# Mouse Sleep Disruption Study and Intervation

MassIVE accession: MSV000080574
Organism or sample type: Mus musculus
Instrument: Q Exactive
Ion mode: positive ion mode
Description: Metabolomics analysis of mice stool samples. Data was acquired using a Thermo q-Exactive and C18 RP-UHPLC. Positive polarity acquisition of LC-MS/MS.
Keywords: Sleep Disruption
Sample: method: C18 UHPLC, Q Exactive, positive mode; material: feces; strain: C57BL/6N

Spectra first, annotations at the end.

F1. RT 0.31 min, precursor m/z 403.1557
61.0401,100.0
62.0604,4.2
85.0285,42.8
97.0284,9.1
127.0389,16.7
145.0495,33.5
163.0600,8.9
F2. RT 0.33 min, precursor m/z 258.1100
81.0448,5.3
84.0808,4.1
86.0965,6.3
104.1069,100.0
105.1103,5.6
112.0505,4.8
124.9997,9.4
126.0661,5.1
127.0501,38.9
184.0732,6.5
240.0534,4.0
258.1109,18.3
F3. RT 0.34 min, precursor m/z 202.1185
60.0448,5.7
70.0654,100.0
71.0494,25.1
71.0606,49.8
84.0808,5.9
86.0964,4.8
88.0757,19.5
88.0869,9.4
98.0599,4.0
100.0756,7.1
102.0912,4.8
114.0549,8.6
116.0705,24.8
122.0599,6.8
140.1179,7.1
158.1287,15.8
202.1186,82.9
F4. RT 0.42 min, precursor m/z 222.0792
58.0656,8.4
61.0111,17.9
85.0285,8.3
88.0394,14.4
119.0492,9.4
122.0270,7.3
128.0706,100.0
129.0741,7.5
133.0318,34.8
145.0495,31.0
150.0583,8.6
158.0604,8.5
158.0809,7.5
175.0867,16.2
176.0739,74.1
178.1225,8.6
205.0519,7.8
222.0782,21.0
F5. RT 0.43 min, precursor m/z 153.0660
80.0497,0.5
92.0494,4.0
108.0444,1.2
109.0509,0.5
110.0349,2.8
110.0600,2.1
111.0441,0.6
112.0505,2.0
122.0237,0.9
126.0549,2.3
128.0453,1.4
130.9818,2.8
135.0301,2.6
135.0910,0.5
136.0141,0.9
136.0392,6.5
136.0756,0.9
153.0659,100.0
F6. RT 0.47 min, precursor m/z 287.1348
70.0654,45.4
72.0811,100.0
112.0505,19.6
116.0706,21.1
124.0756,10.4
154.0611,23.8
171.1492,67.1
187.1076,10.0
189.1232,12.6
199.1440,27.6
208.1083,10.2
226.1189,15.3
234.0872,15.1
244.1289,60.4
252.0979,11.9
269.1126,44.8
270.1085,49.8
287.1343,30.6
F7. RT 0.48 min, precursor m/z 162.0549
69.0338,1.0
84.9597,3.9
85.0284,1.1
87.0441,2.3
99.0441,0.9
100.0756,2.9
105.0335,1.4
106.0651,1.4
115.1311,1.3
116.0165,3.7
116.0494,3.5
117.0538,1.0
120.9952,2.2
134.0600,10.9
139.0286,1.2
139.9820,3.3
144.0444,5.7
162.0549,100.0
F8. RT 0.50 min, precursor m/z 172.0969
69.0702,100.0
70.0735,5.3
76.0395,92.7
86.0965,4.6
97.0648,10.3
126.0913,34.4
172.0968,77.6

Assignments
F1 (403.1557): Not annotated.
F2 (258.1100): Ion formula C8H21NO6P+; adduct and structure open. Class: Glycerophospholipids.
Peak assignments: m/z 84.0808 C5H10N+; m/z 86.0965 C5H12N+; m/z 104.1069 C5H14NO+; m/z 124.9997 C2H6O4P+; m/z 184.0732 C5H15NO4P+ loss of C3H6O2; m/z 258.1109 C8H21NO6P+ precursor
F3 (202.1185): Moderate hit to 2-Oxo-5-(3,3-dimethylguanidine-1-yl)pentanoic acid, C(=N)(NCCCC(=O)C(=O)O)N(C)C; C8H15N3O3 as [M+H]+. The formula is firmer than the structure.
Peak assignments: m/z 70.0654 C4H8N+; m/z 71.0606 C3H7N2+; m/z 88.0869 C3H10N3+; m/z 114.0549 C5H8NO2+ loss of C3H8N2O; m/z 140.1179 C7H14N3+ loss of CH2O3; m/z 158.1287 C7H16N3O+ loss of CO2; m/z 202.1186 C8H16N3O3+ precursor
F4 (222.0792): C8H16NO4S+; most likely C8H15NO4S as [M+H]+. No structure assigned. Class: Carboxylic acids and derivatives.
Peak assignments: m/z 58.0656 C3H8N+; m/z 61.0111 C2H5S+; m/z 85.0285 C4H5O2+; m/z 88.0394 C3H6NO2+; m/z 119.0492 C8H7O+; m/z 122.0270 C3H8NO2S+; m/z 128.0706 C6H10NO2+ loss of C2H6O2S; m/z 133.0318 C5H9O2S+ loss of C3H7NO2; m/z 145.0495 C6H9O4+ loss of C2H7NS; m/z 150.0583 C5H12NO2S+ loss of C3H4O2; m/z 158.0809 C7H12NO3+ loss of CH4OS; m/z 176.0739 C7H14NO2S+ loss of CH2O2; m/z 205.0519 C8H13O4S+ loss of NH3; m/z 222.0782 C8H16NO4S+ precursor
F5 (153.0660): [M+H]+ of C7H8N2O2: N1-Methyl-2-pyridone-5-carboxamide, Cn1cc(C(N)=O)ccc1=O. Class: Pyridines and derivatives.
Possible structures for C7H8N2O2 [M+H]+ (probability): N1-Methyl-2-pyridone-5-carboxamide, Cn1cc(C(N)=O)ccc1=O (0.91); other (0.09)
Peak assignments: m/z 80.0497 C5H6N+ loss of C2H3NO2; m/z 92.0494 C6H6N+ loss of CH3NO2; m/z 108.0444 C6H6NO+ loss of CH3NO; m/z 110.0600 C6H8NO+ loss of HNCO; m/z 111.0441 C6H7O2+ loss of CH2N2; m/z 122.0237 C6H4NO2+ loss of CH5N; m/z 126.0549 C6H8NO2+ loss of HCN; m/z 136.0392 C7H6NO2+ loss of NH3; m/z 153.0659 C7H9N2O2+ precursor
F6 (287.1348): Ion formula C11H19N4O5+; adduct and structure open.
Peak assignments: m/z 70.0654 C4H8N+; m/z 72.0811 C4H10N+; m/z 112.0505 C4H6N3O+; m/z 116.0706 C5H10NO2+; m/z 124.0756 C7H10NO+; m/z 154.0611 C6H8N3O2+; m/z 171.1492 C9H19N2O+; m/z 187.1076 C8H15N2O3+; m/z 189.1232 C8H17N2O3+ loss of C3H2N2O2; m/z 199.1440 C10H19N2O2+ loss of CN2O3; m/z 208.1083 C10H14N3O2+ loss of CH5NO3; m/z 226.1189 C10H16N3O3+ loss of CH3NO2; m/z 234.0872 C11H12N3O3+ loss of 2 H2O + NH3; m/z 244.1289 C10H18N3O4+ loss of HNCO; m/z 252.0979 C11H14N3O4+ loss of H2O + NH3; m/z 270.1085 C11H16N3O5+ loss of NH3; m/z 287.1343 C11H19N4O5+ precursor
F7 (162.0549): C9H8NO2+; most likely C9H7NO2 as [M+H]+. No structure assigned.
Possible structures for C9H7NO2 [M+H]+ (probability): 4,6-Dihydroxyquinoline, O=c1cc[nH]c2ccc(O)cc12 (0.06); Quinoline-4,8-diol, Oc1ccnc2c(O)cccc12 (0.05); quinoline-2,6-diol, Oc1ccc2nc(O)ccc2c1 (0.05); Jineol, Oc1cnc2c(O)cccc2c1 (0.04); other (0.80)
Peak assignments: m/z 69.0338 C4H5O+ loss of C5H3NO; m/z 85.0284 C4H5O2+ loss of C5H3N; m/z 105.0335 C7H5O+ loss of C2H3NO; m/z 106.0651 C7H8N+ loss of C2O2; m/z 116.0494 C8H6N+ loss of CH2O2; m/z 134.0600 C8H8NO+ loss of CO; m/z 144.0444 C9H6NO+ loss of H2O; m/z 162.0549 C9H8NO2+ precursor
F8 (172.0969): Ion formula C8H14NO3+; adduct and structure open. Class: Carboxylic acids and derivatives.
Peak assignments: m/z 69.0702 C5H9+; m/z 76.0395 C2H6NO2+ loss of C6H8O; m/z 86.0965 C5H12N+ loss of C3H2O3; m/z 97.0648 C6H9O+ loss of C2H5NO2; m/z 126.0913 C7H12NO+ loss of CH2O2; m/z 172.0968 C8H14NO3+ precursor
